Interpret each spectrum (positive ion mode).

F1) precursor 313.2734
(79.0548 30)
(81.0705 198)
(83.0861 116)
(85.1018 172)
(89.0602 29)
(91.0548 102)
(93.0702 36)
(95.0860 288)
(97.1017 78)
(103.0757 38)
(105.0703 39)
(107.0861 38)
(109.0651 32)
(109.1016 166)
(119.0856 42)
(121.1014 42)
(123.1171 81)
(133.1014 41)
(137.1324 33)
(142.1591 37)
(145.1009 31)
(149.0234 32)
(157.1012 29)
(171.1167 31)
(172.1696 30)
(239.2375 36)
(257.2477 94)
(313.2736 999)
Composition C19H37O3+; not identified further. tR 636 s.
Peak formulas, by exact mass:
  79.0548 C6H7+
  81.0705 C6H9+
  83.0861 C6H11+
  85.1018 C6H13+
  91.0548 C7H7+
  93.0702 C7H9+
  95.0860 C7H11+
  97.1017 C7H13+
  103.0757 C5H11O2+
  105.0703 C8H9+
  107.0861 C8H11+
  109.0651 C7H9O+
  109.1016 C8H13+
  119.0856 C9H11+ (loss of C10H26O3)
  121.1014 C9H13+ (loss of C10H24O3)
  123.1171 C9H15+ (loss of C10H22O3)
  137.1324 C10H17+ (loss of C9H20O3)
  239.2375 C16H31O+ (loss of C3H6O2)
  257.2477 C16H33O2+ (loss of C3H4O)
  313.2736 precursor

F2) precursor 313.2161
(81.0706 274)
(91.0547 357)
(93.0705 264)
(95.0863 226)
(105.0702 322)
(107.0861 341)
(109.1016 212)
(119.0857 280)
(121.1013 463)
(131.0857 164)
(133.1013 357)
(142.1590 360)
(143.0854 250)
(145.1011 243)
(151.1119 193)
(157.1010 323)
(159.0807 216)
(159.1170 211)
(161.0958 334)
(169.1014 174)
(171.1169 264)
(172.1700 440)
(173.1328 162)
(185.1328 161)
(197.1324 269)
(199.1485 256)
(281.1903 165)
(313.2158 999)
Composition C21H29O2+; not identified further. tR 646 s.
Chance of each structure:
  COC(=O)C=C(C)C=CC=C(C)C=CC1C(C)C(O)C=CC1(C)C as [M+H-H2O]+: 16%
  dydrogesterone, CC(=O)C1CCC2C3C=CC4=CC(=O)CCC4(C)C3CCC12C as [M+H]+: 6%
  other: 78%
Peak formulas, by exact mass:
  81.0706 C6H9+
  91.0547 C7H7+
  93.0705 C7H9+
  95.0863 C7H11+
  105.0702 C8H9+
  107.0861 C8H11+
  109.1016 C8H13+
  119.0857 C9H11+ (loss of C12H18O2)
  121.1013 C9H13+ (loss of C12H16O2)
  131.0857 C10H11+ (loss of C11H18O2)
  143.0854 C11H11+ (loss of C10H18O2)
  151.1119 C10H15O+ (loss of C11H14O)
  157.1010 C12H13+ (loss of C9H16O2)
  159.0807 C11H11O+ (loss of C10H18O)
  159.1170 C12H15+ (loss of C9H14O2)
  161.0958 C11H13O+ (loss of C10H16O)
  169.1014 C13H13+ (loss of C8H16O2)
  171.1169 C13H15+ (loss of C8H14O2)
  173.1328 C13H17+ (loss of C8H12O2)
  185.1328 C14H17+ (loss of C7H12O2)
  197.1324 C15H17+ (loss of C6H12O2)
  199.1485 C15H19+ (loss of C6H10O2)
  281.1903 C20H25O+ (loss of CH4O)
  313.2158 precursor

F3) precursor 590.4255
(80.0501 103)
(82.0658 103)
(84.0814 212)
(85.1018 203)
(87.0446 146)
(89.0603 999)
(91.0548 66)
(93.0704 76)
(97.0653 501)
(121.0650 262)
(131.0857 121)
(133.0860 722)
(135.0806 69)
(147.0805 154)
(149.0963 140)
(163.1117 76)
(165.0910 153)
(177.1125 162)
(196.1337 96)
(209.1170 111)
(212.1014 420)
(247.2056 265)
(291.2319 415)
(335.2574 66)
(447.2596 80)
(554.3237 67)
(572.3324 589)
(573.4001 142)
Composition C31H60NO9+; not identified further. tR 639 s.
Peak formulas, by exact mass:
  85.1018 C6H13+
  87.0446 C4H7O2+
  91.0548 C7H7+
  93.0704 C7H9+
  97.0653 C6H9O+
  121.0650 C8H9O+
  131.0857 C10H11+
  135.0806 C9H11O+
  147.0805 C10H11O+
  149.0963 C10H13O+
  163.1117 C11H15O+
  165.0910 C10H13O2+
  196.1337 C11H18NO2+
  209.1170 C12H17O3+
  247.2056 C17H27O+
  291.2319 C19H31O2+
  447.2596 C22H39O9+ (loss of C9H21N)
  573.4001 C31H57O9+ (loss of NH3)

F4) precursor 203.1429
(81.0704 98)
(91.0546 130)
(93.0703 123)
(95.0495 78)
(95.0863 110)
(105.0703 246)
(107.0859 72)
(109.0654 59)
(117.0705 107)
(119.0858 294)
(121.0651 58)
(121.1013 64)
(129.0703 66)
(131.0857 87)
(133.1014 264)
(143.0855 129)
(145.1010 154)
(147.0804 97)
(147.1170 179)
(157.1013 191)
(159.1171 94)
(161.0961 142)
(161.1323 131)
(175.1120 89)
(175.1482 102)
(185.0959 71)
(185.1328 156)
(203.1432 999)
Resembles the [M+H-H2O]+ spectrum of 3-(2-methylpropyl)-3a,4,5,6-tetrahydro-2-benzofuran-1(3h)-one (CC(C)CC1OC(=O)C2=CCCCC21, m/z 177.1274); the precursor differs by +C2H2. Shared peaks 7, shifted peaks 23. Ion formula C14H19O+. Reads as C2H2 more (two carbons and a double bond). The link is tentative. tR 618 s.
Peak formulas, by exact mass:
  81.0704 C6H9+ (loss of C8H10O)
  91.0546 C7H7+ (loss of C7H12O)
  93.0703 C7H9+ (loss of C7H10O)
  95.0495 C6H7O+ (loss of C8H12)
  95.0863 C7H11+ (loss of C7H8O)
  105.0703 C8H9+ (loss of C6H10O)
  107.0859 C8H11+ (loss of C6H8O)
  109.0654 C7H9O+ (loss of C7H10)
  117.0705 C9H9+ (loss of C5H10O)
  119.0858 C9H11+ (loss of C5H8O)
  121.0651 C8H9O+ (loss of C6H10)
  121.1013 C9H13+ (loss of C5H6O)
  129.0703 C10H9+ (loss of C4H10O)
  131.0857 C10H11+ (loss of C4H8O)
  143.0855 C11H11+ (loss of C3H8O)
  147.0804 C10H11O+ (loss of C4H8)
  147.1170 C11H15+ (loss of C3H4O)
  157.1013 C12H13+ (loss of C2H6O)
  159.1171 C12H15+ (loss of C2H4O)
  161.0961 C11H13O+ (loss of C3H6)
  161.1323 C12H17+ (loss of C2H2O)
  175.1120 C12H15O+ (loss of C2H4)
  175.1482 C13H19+ (loss of CO)
  185.1328 C14H17+ (loss of H2O)
  203.1432 precursor

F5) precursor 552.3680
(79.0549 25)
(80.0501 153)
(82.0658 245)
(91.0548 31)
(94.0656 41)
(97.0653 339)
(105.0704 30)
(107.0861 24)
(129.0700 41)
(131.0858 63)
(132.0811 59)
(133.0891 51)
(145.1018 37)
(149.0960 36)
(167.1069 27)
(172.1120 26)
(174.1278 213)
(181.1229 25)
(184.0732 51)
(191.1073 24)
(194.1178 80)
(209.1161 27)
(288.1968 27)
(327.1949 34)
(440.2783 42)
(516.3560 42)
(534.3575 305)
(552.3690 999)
Composition C34H50NO5+; not identified further. tR 633 s.
Peak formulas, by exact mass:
  79.0549 C6H7+
  80.0501 C5H6N+
  82.0658 C5H8N+
  91.0548 C7H7+
  94.0656 C6H8N+
  97.0653 C6H9O+
  105.0704 C8H9+
  107.0861 C8H11+
  129.0700 C10H9+
  131.0858 C10H11+
  132.0811 C9H10N+
  149.0960 C10H13O+
  167.1069 C10H15O2+
  172.1120 C12H14N+
  174.1278 C12H16N+
  181.1229 C11H17O2+
  184.0732 C9H12O4+•
  191.1073 C12H15O2+
  194.1178 C11H16NO2+
  288.1968 C18H26NO2+
  552.3690 precursor

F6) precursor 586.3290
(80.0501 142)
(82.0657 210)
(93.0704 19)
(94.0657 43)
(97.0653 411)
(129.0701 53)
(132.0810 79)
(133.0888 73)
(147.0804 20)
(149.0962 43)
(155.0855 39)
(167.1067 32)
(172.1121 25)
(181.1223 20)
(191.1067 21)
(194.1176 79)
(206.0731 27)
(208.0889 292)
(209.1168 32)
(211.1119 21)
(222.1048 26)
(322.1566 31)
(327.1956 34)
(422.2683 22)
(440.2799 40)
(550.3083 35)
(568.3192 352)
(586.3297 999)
The ion is best explained as C33H49NO6P+. tR 640 s.
Peak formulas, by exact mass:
  80.0501 C5H6N+
  82.0657 C5H8N+
  93.0704 C7H9+
  94.0657 C6H8N+
  97.0653 C6H9O+
  129.0701 C10H9+
  132.0810 C9H10N+
  147.0804 C10H11O+
  149.0962 C10H13O+
  155.0855 C12H11+
  167.1067 C10H15O2+
  172.1121 C12H14N+
  181.1223 C11H17O2+
  191.1067 C12H15O2+
  194.1176 C11H16NO2+
  211.1119 C15H15O+
  327.1956 C21H27O3+
  422.2683 C20H41NO6P+ (loss of C13H8)
  550.3083 C33H45NO4P+ (loss of 2 H2O)
  568.3192 C33H47NO5P+ (loss of H2O)
  586.3297 precursor

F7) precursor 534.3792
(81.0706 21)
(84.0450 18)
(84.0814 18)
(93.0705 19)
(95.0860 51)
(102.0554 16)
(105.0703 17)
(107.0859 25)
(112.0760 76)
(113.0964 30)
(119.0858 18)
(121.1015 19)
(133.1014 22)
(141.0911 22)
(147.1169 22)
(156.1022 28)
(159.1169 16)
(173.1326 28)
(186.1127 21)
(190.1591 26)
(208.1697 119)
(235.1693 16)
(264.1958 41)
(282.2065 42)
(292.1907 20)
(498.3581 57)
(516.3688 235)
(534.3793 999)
Composition C31H52NO6+; not identified further. tR 626 s.
Peak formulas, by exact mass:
  81.0706 C6H9+
  84.0450 C4H6NO+
  84.0814 C5H10N+
  93.0705 C7H9+
  95.0860 C7H11+
  102.0554 C4H8NO2+
  105.0703 C8H9+
  107.0859 C8H11+
  112.0760 C6H10NO+
  113.0964 C7H13O+
  119.0858 C9H11+
  121.1015 C9H13+
  141.0911 C8H13O2+
  147.1169 C11H15+
  156.1022 C8H14NO2+
  159.1169 C12H15+
  173.1326 C13H17+
  186.1127 C9H16NO3+
  190.1591 C13H20N+
  208.1697 C13H22NO+
  235.1693 C15H23O2+
  264.1958 C16H26NO2+
  282.2065 C16H28NO3+
  292.1907 C17H26NO3+
  498.3581 C31H48NO4+ (loss of 2 H2O)
  516.3688 C31H50NO5+ (loss of H2O)
  534.3793 precursor

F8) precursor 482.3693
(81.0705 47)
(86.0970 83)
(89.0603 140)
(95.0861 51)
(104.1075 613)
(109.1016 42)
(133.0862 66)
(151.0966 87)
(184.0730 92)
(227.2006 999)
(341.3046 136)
Composition C24H52NO8+; not identified further. Class: Fatty Acyls. tR 637 s.
Peak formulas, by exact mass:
  81.0705 C6H9+
  89.0603 C4H9O2+
  95.0861 C7H11+
  109.1016 C8H13+
  151.0966 C6H15O4+
  227.2006 C14H27O2+

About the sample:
Source given for the study: environmental samples
Instrument: Q Exactive
Preparation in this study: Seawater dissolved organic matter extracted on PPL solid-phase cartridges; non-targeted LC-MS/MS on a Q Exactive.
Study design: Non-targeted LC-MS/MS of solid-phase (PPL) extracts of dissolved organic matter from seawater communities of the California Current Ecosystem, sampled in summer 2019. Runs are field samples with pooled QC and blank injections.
Extract: PPL solid-phase extraction
Setting: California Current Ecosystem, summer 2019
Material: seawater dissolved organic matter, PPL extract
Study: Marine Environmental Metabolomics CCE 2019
